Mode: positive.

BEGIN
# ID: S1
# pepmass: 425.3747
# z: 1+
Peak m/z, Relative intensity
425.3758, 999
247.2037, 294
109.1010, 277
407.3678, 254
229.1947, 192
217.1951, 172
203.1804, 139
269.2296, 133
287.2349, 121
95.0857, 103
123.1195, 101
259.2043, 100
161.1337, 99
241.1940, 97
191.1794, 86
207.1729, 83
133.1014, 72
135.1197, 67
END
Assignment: The ion is C30H49O+. Estimated probability 1.00. Retention time: 11.4 min.

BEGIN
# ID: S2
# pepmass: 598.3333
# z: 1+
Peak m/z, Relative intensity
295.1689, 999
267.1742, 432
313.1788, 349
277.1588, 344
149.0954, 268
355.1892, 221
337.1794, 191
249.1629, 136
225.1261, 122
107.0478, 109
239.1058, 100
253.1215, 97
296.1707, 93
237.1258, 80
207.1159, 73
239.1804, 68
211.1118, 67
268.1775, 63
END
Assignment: Main product ions: 313.1788 C20H25O3+, 295.1689 C20H23O2+, 267.1742 C19H23O+. Likely formula C34H44O8 ([M+NH4]+, ion C34H48NO8+). Class: Prenol lipids. Estimated probability 0.99. Retention time: 11.6 min.

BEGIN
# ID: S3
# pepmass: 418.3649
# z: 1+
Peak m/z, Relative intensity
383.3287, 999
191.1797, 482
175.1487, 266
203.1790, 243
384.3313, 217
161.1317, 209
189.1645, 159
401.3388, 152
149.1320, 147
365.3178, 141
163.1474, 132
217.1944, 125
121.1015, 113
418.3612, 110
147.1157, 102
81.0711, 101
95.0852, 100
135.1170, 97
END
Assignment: The ion is C27H48NO2+. Estimated probability 1.00. Retention time: 11.8 min.

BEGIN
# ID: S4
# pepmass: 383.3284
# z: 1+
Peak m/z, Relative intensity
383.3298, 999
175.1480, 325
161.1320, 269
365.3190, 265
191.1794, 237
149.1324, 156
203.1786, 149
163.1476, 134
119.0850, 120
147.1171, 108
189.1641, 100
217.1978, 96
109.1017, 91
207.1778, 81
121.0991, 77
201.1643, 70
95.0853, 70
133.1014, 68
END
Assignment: Assigned ions: 365.3190 C27H41+, 191.1794 C14H23+, 175.1480 C13H19+. The ion is C27H43O+. Estimated probability 0.99. Retention time: 11.8 min.

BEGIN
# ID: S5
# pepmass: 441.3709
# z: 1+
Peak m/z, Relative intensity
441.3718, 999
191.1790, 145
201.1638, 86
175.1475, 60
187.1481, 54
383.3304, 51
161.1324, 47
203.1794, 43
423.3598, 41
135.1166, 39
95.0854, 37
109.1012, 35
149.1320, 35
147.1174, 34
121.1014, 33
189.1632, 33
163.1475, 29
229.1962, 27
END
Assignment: Main product ions: 383.3304 C27H43O+, 203.1794 C15H23+, 201.1638 C15H21+, 191.1790 C14H23+, 187.1481 C14H19+, 175.1475 C13H19+. The ion is C30H49O2+. Class: Prenol lipids. Estimated probability 1.00. Retention time: 11.9 min.

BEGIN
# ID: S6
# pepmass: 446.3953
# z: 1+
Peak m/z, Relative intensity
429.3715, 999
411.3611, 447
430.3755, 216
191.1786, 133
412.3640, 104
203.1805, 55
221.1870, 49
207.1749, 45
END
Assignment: Fragment formulas: 429.3715 C29H49O2+, 411.3611 C29H47O+, 207.1749 C14H23O+, 191.1786 C14H23+. The ion is C29H52NO2+. Estimated probability 1.00. Retention time: 11.9 min.

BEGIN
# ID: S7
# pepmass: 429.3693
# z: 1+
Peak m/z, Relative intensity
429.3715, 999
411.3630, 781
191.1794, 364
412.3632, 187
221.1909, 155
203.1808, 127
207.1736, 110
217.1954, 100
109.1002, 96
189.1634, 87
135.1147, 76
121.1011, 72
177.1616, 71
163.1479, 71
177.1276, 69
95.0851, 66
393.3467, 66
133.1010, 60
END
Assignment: Likely formula C29H48O2 ([M+H]+, ion C29H49O2+). Estimated probability 0.95. Retention time: 12.0 min.

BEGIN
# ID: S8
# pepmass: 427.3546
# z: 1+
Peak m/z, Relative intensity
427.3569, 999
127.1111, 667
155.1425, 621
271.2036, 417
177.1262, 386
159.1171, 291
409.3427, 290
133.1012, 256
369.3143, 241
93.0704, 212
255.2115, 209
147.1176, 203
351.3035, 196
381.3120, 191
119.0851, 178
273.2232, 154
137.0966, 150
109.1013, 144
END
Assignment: The ion is C29H47O2+. Class: Steroids and steroid derivatives. Estimated probability 0.99. Retention time: 12.1 min.

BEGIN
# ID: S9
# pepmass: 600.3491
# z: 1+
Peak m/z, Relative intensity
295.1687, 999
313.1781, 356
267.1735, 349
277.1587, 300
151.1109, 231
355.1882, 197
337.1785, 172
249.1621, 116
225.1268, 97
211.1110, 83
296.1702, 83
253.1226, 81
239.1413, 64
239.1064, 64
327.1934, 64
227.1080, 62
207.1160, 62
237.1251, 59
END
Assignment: Likely formula C34H46O8 ([M+NH4]+, ion C34H50NO8+). Class: Prenol lipids. Estimated probability 0.99. Retention time: 12.2 min.

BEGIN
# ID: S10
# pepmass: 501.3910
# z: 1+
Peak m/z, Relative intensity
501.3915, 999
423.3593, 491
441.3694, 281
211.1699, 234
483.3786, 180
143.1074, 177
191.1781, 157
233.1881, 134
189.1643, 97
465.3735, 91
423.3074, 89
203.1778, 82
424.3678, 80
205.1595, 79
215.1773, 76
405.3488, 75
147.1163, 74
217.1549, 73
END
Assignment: The ion is C32H53O4+. Estimated probability 1.00. Retention time: 12.3 min.

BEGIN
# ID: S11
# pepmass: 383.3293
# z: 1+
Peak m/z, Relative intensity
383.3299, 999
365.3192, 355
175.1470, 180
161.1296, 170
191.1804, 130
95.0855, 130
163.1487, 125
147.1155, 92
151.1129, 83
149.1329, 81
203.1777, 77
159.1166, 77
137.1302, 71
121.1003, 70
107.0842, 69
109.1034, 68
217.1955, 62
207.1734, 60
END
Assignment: The ion is C27H43O+. Estimated probability 0.99. Retention time: 12.3 min.

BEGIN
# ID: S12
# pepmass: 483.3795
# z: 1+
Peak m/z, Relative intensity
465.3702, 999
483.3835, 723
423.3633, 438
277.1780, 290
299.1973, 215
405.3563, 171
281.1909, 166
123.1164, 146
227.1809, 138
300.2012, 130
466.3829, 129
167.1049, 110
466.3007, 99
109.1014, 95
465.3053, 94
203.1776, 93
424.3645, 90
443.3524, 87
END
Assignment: The ion is C32H51O3+. Estimated probability 0.97. Retention time: 12.3 min.
Ranked candidates for C32H50O3 [M+H]+: 3-acetyl-ganodermadiol, CC(=O)OC1CCC2(C)C3=CCC4(C)C(C(C)CCC=C(C)CO)CCC4(C)C3=CCC2C1(C)C: 0.13 | C=C(C)C1CCC2(COC(C)=O)CCC3(C)C(CCC4C5(C)CCC(=O)C(C)(C)C5CCC43C)C12: 0.04 | something else: 0.83

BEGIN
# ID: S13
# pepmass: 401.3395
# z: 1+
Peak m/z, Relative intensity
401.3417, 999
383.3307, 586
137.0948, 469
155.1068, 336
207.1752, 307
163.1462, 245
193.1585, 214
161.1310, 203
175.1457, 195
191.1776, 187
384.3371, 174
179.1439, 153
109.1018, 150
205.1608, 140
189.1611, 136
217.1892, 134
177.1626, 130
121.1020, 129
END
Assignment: The ion is C27H45O2+. Estimated probability 0.98. Retention time: 12.7 min.

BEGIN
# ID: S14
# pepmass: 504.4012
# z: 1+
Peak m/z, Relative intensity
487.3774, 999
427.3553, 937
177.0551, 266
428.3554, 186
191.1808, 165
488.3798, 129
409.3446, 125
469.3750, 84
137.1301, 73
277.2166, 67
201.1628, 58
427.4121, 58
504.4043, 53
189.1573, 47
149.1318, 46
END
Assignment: The ion is C31H54NO4+. Estimated probability 0.97. Retention time: 12.8 min.

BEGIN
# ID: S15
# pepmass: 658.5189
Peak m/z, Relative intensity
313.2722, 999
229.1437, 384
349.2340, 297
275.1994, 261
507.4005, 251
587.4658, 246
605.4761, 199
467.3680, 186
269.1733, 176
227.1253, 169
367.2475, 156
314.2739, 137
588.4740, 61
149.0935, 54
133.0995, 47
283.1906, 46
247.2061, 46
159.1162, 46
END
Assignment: No annotation. Retention time: 12.9 min.

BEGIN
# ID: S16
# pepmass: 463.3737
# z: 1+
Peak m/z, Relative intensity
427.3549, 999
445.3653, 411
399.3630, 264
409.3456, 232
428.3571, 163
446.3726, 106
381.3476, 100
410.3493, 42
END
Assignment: Likely formula C29H50O4 ([M+H]+, ion C29H51O4+). Estimated probability 0.96. Retention time: 12.9 min.

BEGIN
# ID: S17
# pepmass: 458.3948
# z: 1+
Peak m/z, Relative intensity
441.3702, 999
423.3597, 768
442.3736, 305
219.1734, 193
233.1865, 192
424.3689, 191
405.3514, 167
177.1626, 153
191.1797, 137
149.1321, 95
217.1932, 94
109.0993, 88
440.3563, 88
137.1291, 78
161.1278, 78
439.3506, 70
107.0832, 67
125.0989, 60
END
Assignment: Likely formula C30H48O2 ([M+NH4]+, ion C30H52NO2+). Estimated probability 0.98. Retention time: 13.0 min.

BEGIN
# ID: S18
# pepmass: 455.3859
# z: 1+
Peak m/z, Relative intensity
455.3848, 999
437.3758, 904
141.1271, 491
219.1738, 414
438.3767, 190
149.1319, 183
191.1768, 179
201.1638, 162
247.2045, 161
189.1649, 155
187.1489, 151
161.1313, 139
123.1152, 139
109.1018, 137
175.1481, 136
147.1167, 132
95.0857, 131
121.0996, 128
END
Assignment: The ion is C31H51O2+. Estimated probability 0.99. Retention time: 13.5 min.

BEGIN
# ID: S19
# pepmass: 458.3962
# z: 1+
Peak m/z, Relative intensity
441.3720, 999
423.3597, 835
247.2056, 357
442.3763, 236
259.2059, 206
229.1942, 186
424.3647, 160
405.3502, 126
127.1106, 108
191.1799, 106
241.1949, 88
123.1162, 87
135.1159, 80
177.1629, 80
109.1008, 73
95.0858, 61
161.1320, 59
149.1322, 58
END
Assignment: Fragments: 441.3720 C30H49O2+, 423.3597 C30H47O+, 247.2056 C17H27O+. The ion is C30H52NO2+. Estimated probability 1.00. Retention time: 13.6 min.

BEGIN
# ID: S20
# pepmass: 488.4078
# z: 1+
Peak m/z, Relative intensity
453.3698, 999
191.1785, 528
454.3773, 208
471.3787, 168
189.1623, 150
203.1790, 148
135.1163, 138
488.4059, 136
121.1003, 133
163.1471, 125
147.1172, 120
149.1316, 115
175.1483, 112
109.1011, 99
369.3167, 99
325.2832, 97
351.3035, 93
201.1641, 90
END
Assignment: Likely formula C31H50O3 ([M+NH4]+, ion C31H54NO3+). Estimated probability 0.99. Retention time: 13.7 min.

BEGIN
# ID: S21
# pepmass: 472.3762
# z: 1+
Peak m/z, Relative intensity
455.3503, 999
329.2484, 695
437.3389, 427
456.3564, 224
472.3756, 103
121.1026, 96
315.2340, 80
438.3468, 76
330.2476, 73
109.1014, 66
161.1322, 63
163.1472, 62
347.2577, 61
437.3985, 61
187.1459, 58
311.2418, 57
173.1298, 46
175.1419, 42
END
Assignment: Fragments: 455.3503 C30H47O3+, 437.3389 C30H45O2+, 329.2484 C22H33O2+. The ion is C30H50NO3+. Estimated probability 0.92. Retention time: 13.7 min.

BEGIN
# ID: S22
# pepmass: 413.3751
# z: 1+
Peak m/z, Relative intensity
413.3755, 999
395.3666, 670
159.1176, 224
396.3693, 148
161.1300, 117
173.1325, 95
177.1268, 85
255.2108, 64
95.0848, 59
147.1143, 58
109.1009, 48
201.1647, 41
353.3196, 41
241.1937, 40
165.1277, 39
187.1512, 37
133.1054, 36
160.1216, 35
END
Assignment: The ion is C29H49O+. Class: Steroids and steroid derivatives. Estimated probability 0.99. Retention time: 14.1 min.

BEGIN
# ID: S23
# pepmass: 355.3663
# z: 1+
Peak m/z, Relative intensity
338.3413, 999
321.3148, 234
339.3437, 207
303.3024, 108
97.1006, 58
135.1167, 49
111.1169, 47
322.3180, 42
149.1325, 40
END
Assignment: Fragment formulas: 338.3413 C22H44NO+, 149.1325 C11H17+, 111.1169 C8H15+, 97.1006 C7H13+. Tentative composition C22H47N2O+. Estimated probability 0.81. Retention time: 14.2 min.

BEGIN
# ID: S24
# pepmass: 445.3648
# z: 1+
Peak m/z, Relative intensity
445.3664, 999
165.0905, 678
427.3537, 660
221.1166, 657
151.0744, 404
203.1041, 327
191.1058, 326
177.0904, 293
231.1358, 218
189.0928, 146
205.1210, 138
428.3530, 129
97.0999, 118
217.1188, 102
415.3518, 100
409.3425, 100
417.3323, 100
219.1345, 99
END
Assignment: The ion is C29H49O3+. Estimated probability 1.00. Retention time: 14.3 min.

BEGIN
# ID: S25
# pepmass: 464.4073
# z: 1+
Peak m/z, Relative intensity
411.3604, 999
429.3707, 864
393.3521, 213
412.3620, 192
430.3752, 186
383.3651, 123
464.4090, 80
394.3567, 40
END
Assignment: Likely formula C29H50O3 ([M+NH4]+, ion C29H54NO3+). Estimated probability 0.97. Retention time: 14.4 min.

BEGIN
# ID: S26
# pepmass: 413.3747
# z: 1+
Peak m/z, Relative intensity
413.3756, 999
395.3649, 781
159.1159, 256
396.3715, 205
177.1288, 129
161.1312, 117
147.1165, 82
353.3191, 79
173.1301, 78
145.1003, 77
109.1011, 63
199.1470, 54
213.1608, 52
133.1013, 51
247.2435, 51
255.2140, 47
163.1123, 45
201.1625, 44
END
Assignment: Main product ions: 395.3649 C29H47+, 353.3191 C26H41+, 199.1470 C15H19+, 109.1011 C8H13+. The ion is C29H49O+. Class: Steroids and steroid derivatives. Estimated probability 0.99. Retention time: 14.6 min.

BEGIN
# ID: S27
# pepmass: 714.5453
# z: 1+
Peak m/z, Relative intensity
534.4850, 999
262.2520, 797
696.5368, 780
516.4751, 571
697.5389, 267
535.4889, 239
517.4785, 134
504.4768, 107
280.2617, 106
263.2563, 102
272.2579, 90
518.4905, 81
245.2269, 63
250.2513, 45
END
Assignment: Likely formula C40H75NO9 ([M+H]+, ion C40H76NO9+). Class: Sphingolipids. Estimated probability 0.98. Retention time: 14.6 min.

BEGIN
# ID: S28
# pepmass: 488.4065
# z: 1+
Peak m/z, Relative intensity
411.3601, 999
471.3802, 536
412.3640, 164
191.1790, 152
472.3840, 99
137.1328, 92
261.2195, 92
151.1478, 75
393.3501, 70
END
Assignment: Fragments: 471.3802 C31H51O3+, 411.3601 C29H47O+, 191.1790 C14H23+, 137.1328 C10H17+. Likely formula C31H50O3 ([M+NH4]+, ion C31H54NO3+). Estimated probability 0.98. Retention time: 14.9 min.

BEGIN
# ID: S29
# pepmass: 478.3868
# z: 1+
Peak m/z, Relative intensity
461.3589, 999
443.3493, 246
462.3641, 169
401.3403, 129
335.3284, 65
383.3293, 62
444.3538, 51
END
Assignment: Likely formula C29H48O4 ([M+NH4]+, ion C29H52NO4+). Estimated probability 0.97. Retention time: 15.0 min.

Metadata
Source given for the study: eudicotyledons
Instrument: Maxis II q-TOF
Preparation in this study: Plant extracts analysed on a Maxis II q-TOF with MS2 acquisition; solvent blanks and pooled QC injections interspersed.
Title: Various plant parts
